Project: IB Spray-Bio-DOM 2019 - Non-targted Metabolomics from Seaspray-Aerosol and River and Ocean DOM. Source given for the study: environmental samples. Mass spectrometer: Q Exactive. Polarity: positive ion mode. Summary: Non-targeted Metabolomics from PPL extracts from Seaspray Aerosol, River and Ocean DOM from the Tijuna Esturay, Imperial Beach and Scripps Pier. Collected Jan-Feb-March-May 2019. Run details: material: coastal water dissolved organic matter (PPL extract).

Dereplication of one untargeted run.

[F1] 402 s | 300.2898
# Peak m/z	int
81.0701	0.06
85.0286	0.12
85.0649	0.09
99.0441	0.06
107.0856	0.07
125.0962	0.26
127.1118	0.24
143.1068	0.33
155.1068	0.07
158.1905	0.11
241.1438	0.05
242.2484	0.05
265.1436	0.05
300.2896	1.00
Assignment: The ion is C18H38NO2+. Possibly formed in the source.
Peak assignments: 81.0701: C6H9+ | 85.0286: C4H5O2+ | 85.0649: C5H9O+ | 99.0441: C5H7O2+ | 107.0856: C8H11+ (loss of C10H27NO2) | 125.0962: C8H13O+ (loss of C10H25NO) | 127.1118: C8H15O+ (loss of C10H23NO) | 143.1068: C8H15O2+ (loss of C10H23N) | 155.1068: C9H15O2+ (loss of C9H23N) | 158.1905: C10H24N+ (loss of C8H14O2) | 242.2484: C15H32NO+ (loss of C3H6O) | 300.2896: precursor

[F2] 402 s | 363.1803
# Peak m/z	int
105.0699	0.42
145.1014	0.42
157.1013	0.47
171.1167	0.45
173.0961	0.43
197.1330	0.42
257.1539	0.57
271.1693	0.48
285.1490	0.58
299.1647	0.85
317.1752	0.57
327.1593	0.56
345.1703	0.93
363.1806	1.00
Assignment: C20H27O6+; most likely C20H26O6 as [M+H]+. No structure assigned.
Peak assignments: 105.0699: C8H9+ | 145.1014: C11H13+ | 157.1013: C12H13+ | 171.1167: C13H15+ (loss of C7H12O6) | 173.0961: C12H13O+ (loss of C8H14O5) | 197.1330: C15H17+ (loss of C5H10O6) | 257.1539: C17H21O2+ (loss of C3H6O4) | 271.1693: C18H23O2+ (loss of C2H4O4) | 285.1490: C18H21O3+ (loss of C2H6O3) | 299.1647: C19H23O3+ (loss of CH2O2 + H2O) | 317.1752: C19H25O4+ (loss of CH2O2) | 327.1593: C20H23O4+ (loss of 2 H2O) | 345.1703: C20H25O5+ (loss of H2O) | 363.1806: precursor

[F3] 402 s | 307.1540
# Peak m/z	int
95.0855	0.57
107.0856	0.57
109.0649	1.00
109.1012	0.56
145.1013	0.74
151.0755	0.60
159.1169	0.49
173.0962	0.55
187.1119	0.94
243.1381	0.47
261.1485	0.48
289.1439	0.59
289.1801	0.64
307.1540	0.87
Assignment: C17H23O5+; most likely C17H22O5 as [M+H]+. No structure assigned.
Peak assignments: 95.0855: C7H11+ | 107.0856: C8H11+ | 109.0649: C7H9O+ (loss of C10H14O4) | 109.1012: C8H13+ (loss of C9H10O5) | 145.1013: C11H13+ (loss of C6H10O5) | 151.0755: C9H11O2+ (loss of C8H12O3) | 159.1169: C12H15+ (loss of C5H8O5) | 173.0962: C12H13O+ (loss of C5H10O4) | 187.1119: C13H15O+ (loss of C4H8O4) | 243.1381: C16H19O2+ (loss of CH2O2 + H2O) | 261.1485: C16H21O3+ (loss of CH2O2) | 289.1439: C17H21O4+ (loss of H2O) | 307.1540: precursor

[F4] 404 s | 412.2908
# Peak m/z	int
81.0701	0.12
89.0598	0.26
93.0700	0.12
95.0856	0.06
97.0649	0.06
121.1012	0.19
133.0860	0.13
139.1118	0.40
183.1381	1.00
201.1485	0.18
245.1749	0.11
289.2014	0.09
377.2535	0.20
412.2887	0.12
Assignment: C19H42NO8+; most likely C19H38O8 as [M+NH4]+. No structure assigned.
Peak assignments: 81.0701: C6H9+ | 89.0598: C4H9O2+ | 93.0700: C7H9+ | 95.0856: C7H11+ | 97.0649: C6H9O+ | 121.1012: C9H13+ | 133.0860: C6H13O3+ | 139.1118: C9H15O+ | 183.1381: C11H19O2+ | 201.1485: C11H21O3+ | 377.2535: C19H37O7+ (loss of H2O + NH3) | 412.2887: precursor

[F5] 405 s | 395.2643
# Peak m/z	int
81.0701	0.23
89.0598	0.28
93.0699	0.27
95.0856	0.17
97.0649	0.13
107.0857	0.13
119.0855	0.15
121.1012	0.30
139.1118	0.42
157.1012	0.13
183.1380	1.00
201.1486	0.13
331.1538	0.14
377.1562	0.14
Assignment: C19H39O8+; most likely C19H38O8 as [M+H]+. No structure assigned.
Peak assignments: 81.0701: C6H9+ | 89.0598: C4H9O2+ | 93.0699: C7H9+ | 95.0856: C7H11+ | 97.0649: C6H9O+ | 107.0857: C8H11+ | 119.0855: C9H11+ | 121.1012: C9H13+ | 139.1118: C9H15O+ | 157.1012: C12H13+ | 183.1380: C11H19O2+ | 201.1486: C11H21O3+ (loss of C8H18O5)

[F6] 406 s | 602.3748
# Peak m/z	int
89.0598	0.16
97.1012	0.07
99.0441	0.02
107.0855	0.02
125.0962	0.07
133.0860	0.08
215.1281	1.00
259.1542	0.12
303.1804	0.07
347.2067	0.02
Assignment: C27H56NO13+; most likely C27H52O13 as [M+NH4]+. No structure assigned.
Peak assignments: 89.0598: C4H9O2+ | 97.1012: C7H13+ | 125.0962: C8H13O+ | 133.0860: C6H13O3+ | 215.1281: C11H19O4+ | 259.1542: C13H23O5+ | 303.1804: C15H27O6+
Structure candidates for C27H52O13 [M+NH4]+, most likely first: 0.15 O=C(O)CCCCCCCC(=O)OCCOCCOCCOCCOCCOCCOCCOCCOCCO (in silico) | 0.07 O=C(CCCCCCCC(=O)OCCOCCOCCOCCOCCO)OCCOCCOCCOCCO (in silico) | 0.78 not listed

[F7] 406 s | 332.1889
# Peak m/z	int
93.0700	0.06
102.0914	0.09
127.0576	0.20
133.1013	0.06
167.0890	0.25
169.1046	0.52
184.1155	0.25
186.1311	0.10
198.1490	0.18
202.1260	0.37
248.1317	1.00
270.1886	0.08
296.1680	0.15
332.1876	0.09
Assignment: C16H30NO4S+; most likely C16H29NO4S as [M+H]+. No structure assigned.
Peak assignments: 93.0700: C7H9+ | 102.0914: C5H12NO+ | 127.0576: C7H11S+ | 133.1013: C10H13+ (loss of C6H17NO4S) | 167.0890: C10H15S+ (loss of C6H15NO4) | 169.1046: C10H17S+ (loss of C6H13NO4) | 184.1155: C10H18NS+ (loss of C6H12O4) | 186.1311: C10H20NS+ (loss of C6H10O4) | 198.1490: C11H20NO2+ (loss of C5H10O2S) | 202.1260: C10H20NOS+ (loss of C6H10O3) | 248.1317: C11H22NO3S+ (loss of C5H8O) | 270.1886: C15H28NOS+ (loss of CH2O3) | 296.1680: C16H26NO2S+ (loss of 2 H2O) | 332.1876: precursor

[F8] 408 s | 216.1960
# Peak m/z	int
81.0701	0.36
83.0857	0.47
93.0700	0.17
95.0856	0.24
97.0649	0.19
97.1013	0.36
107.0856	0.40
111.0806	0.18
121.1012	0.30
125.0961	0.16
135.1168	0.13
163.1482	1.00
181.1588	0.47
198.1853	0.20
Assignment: The ion is C12H26NO2+.
Peak assignments: 81.0701: C6H9+ (loss of C6H17NO2) | 83.0857: C6H11+ (loss of C6H15NO2) | 93.0700: C7H9+ (loss of C5H17NO2) | 95.0856: C7H11+ (loss of C5H15NO2) | 97.0649: C6H9O+ (loss of C6H17NO) | 97.1013: C7H13+ (loss of C5H13NO2) | 107.0856: C8H11+ (loss of C4H15NO2) | 111.0806: C7H11O+ (loss of C5H15NO) | 121.1012: C9H13+ (loss of C3H13NO2) | 135.1168: C10H15+ (loss of C2H11NO2) | 163.1482: C12H19+ (loss of 2 H2O + NH3) | 181.1588: C12H21O+ (loss of H2O + NH3) | 198.1853: C12H24NO+ (loss of H2O)
